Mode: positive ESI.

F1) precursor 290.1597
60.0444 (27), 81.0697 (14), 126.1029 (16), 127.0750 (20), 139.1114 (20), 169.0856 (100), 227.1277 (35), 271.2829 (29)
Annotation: Tentative composition C13H24NO6+. Confidence 0.81. Eluted at 140 s. Collision energy 30.
Assigned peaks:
- 60.0444: C2H6NO+
- 81.0697: C6H9+
- 127.0750: C7H11O2+ loss of C6H13NO4
- 139.1114: C9H15O+ loss of C4H9NO5
- 169.0856: C9H13O3+ loss of C4H11NO3
- 227.1277: C12H19O4+ loss of CH5NO2

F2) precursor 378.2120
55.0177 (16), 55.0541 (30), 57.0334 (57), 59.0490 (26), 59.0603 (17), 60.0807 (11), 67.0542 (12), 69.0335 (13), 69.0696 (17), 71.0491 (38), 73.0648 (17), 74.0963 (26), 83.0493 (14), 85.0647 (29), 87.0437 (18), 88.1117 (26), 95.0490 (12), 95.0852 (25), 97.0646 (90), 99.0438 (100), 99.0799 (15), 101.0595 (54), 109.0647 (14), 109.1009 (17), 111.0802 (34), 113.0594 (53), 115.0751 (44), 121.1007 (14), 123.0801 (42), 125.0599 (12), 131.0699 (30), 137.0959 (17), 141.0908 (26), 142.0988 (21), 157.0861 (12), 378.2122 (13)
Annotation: Tentative composition C17H32NO8+. Confidence 0.85. Eluted at 141 s. Collision energy 30.
Assigned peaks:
- 55.0177: C3H3O+
- 55.0541: C4H7+
- 57.0334: C3H5O+
- 59.0490: C3H7O+
- 67.0542: C5H7+
- 69.0335: C4H5O+
- 69.0696: C5H9+
- 71.0491: C4H7O+
- 73.0648: C4H9O+
- 83.0493: C5H7O+
- 85.0647: C5H9O+
- 87.0437: C4H7O2+
- 95.0490: C6H7O+
- 95.0852: C7H11+
- 97.0646: C6H9O+
- 99.0438: C5H7O2+
- 99.0799: C6H11O+
- 101.0595: C5H9O2+
- 109.0647: C7H9O+
- 109.1009: C8H13+
- 111.0802: C7H11O+
- 113.0594: C6H9O2+
- 115.0751: C6H11O2+
- 121.1007: C9H13+
- 123.0801: C8H11O+
- 125.0599: C7H9O2+
- 131.0699: C6H11O3+
- 137.0959: C9H13O+
- 141.0908: C8H13O2+
- 157.0861: C8H13O3+
- 378.2122: C17H32NO8+ (precursor)

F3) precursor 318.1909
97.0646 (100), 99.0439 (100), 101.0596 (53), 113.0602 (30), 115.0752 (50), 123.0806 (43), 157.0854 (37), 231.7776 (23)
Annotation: Tentative composition C15H28NO6+. Confidence 0.87. Eluted at 141 s. Collision energy 30.
Assigned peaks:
- 97.0646: C6H9O+
- 99.0439: C5H7O2+
- 101.0596: C5H9O2+
- 113.0602: C6H9O2+
- 115.0752: C6H11O2+
- 123.0806: C8H11O+ loss of C7H17NO5
- 157.0854: C8H13O3+ loss of C7H15NO3

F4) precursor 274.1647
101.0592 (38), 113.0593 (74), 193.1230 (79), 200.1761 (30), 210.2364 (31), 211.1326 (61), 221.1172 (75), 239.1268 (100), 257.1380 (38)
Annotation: Ion C13H24NO5+, likely [M+NH4]+ of C13H20O5; structure open. Confidence 0.97. Eluted at 141 s. Collision energy 30.
Assigned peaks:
- 101.0592: C5H9O2+ loss of C8H15NO3
- 113.0593: C6H9O2+ loss of C7H15NO3
- 211.1326: C12H19O3+ loss of CH5NO2
- 221.1172: C13H17O3+ loss of 2 H2O + NH3
- 239.1268: C13H19O4+ loss of H2O + NH3
- 257.1380: C13H21O5+ loss of NH3

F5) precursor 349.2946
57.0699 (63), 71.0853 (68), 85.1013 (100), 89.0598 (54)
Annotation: Ion C19H41O5+, likely [M+H]+ of C19H40O5; structure open. Class: Organooxygen compounds. Confidence 0.98. Eluted at 142 s. Collision energy 30.
Chance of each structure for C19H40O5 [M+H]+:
- 2-[2-[2-(2-undecoxyethoxy)ethoxy]ethoxy]ethanol, CCCCCCCCCCCOCCOCCOCCOCCO, p=31%
- 2-[2-[2-[2-(8-methyldecoxy)ethoxy]ethoxy]ethoxy]ethanol, CCC(C)CCCCCCCOCCOCCOCCOCCO, p=4%
- other, p=65%
Assigned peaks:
- 57.0699: C4H9+
- 71.0853: C5H11+
- 85.1013: C6H13+

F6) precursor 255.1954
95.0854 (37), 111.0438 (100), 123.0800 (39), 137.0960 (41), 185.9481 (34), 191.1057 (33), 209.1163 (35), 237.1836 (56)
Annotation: Ion formula C15H27O3+; adduct and structure open. Confidence 0.95. Eluted at 142 s. Collision energy 30.
Chance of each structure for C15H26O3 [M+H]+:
- Xylariterpenoid I, CC1=CCC2(O)CC1C2(C)CCC(O)C(C)(C)O, p=8%
- 3-decylidene-4-hydroxy-5-methyloxolan-2-one, CCCCCCCCCC=C1C(=O)OC(C)C1O, p=5%
- Rhombitriol, C=C1CCCC2(C)CC(O)C(C(C)(C)O)CC12O, p=5%
- other, p=82%
Assigned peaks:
- 95.0854: C7H11+ loss of C8H16O3
- 111.0438: C6H7O2+ loss of C9H20O
- 123.0800: C8H11O+ loss of C7H16O2
- 137.0960: C9H13O+ loss of C6H14O2
- 237.1836: C15H25O2+ loss of H2O

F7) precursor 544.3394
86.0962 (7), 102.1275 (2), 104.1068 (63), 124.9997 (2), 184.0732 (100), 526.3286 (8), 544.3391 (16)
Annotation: Lipid: LPC 20:4 (C28H50NO7P, [M+H]+). Eluted at 143 s. Collision energy 30.
Assigned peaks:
- 86.0962: C5H12N+
- 104.1068: C5H14NO+
- 184.0732: C5H15NO4P+
- 526.3286: C28H49NO6P+ loss of H2O
- 544.3391: C28H51NO7P+ (precursor)

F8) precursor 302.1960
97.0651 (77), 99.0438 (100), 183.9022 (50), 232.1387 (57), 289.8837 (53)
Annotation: Ion formula C15H28NO5+; adduct and structure open. Confidence 0.96. Eluted at 143 s. Collision energy 30.
Assigned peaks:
- 97.0651: C6H9O+
- 99.0438: C5H7O2+

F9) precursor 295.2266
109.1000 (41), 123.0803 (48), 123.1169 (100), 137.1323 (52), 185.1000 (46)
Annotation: Ion formula C18H31O3+; adduct and structure open. Confidence 0.93. Eluted at 143 s. Collision energy 30.
Assigned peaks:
- 109.1000: C8H13+ loss of C10H18O3
- 123.0803: C8H11O+ loss of C10H20O2
- 123.1169: C9H15+ loss of C9H16O3
- 137.1323: C10H17+ loss of C8H14O3

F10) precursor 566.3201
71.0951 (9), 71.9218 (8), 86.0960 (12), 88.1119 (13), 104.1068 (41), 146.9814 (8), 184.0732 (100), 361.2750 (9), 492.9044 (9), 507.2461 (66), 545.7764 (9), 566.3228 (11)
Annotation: Ion formula C28H50NNaO7P+; adduct and structure open. Class: Glycerophospholipids. Confidence 1.00. Eluted at 144 s. Collision energy 30.
Assigned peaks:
- 86.0960: C5H12N+
- 88.1119: C5H14N+
- 104.1068: C5H14NO+
- 146.9814: C2H5NaO4P+
- 507.2461: C25H41NaO7P+ loss of C3H9N
- 566.3228: C28H50NNaO7P+ (precursor)

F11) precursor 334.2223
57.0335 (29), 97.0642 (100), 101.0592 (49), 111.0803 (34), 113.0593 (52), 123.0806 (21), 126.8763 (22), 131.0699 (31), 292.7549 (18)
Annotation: Ion formula C16H32NO6+; adduct and structure open. Confidence 0.95. Eluted at 144 s. Collision energy 30.
Assigned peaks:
- 57.0335: C3H5O+
- 97.0642: C6H9O+
- 101.0592: C5H9O2+
- 111.0803: C7H11O+
- 113.0593: C6H9O2+
- 123.0806: C8H11O+
- 131.0699: C6H11O3+

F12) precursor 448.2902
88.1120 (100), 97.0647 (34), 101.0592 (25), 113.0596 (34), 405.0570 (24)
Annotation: Level 4: C22H42NO8+. Eluted at 144 s. Collision energy 30.
Assigned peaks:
- 97.0647: C6H9O+
- 101.0592: C5H9O2+
- 113.0596: C6H9O2+

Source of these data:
Organism or sample type: Caenorhabditis elegans
Instrument: Thermo Orbitrap ID-X Tribrid
Time: day 1 adult
Genotype: wild type
Method: positive mode lipidomics, C18
Medium: NGM plates with OP50, 51 mM NaCl
Material: whole worms (day 1 adults)
Sample: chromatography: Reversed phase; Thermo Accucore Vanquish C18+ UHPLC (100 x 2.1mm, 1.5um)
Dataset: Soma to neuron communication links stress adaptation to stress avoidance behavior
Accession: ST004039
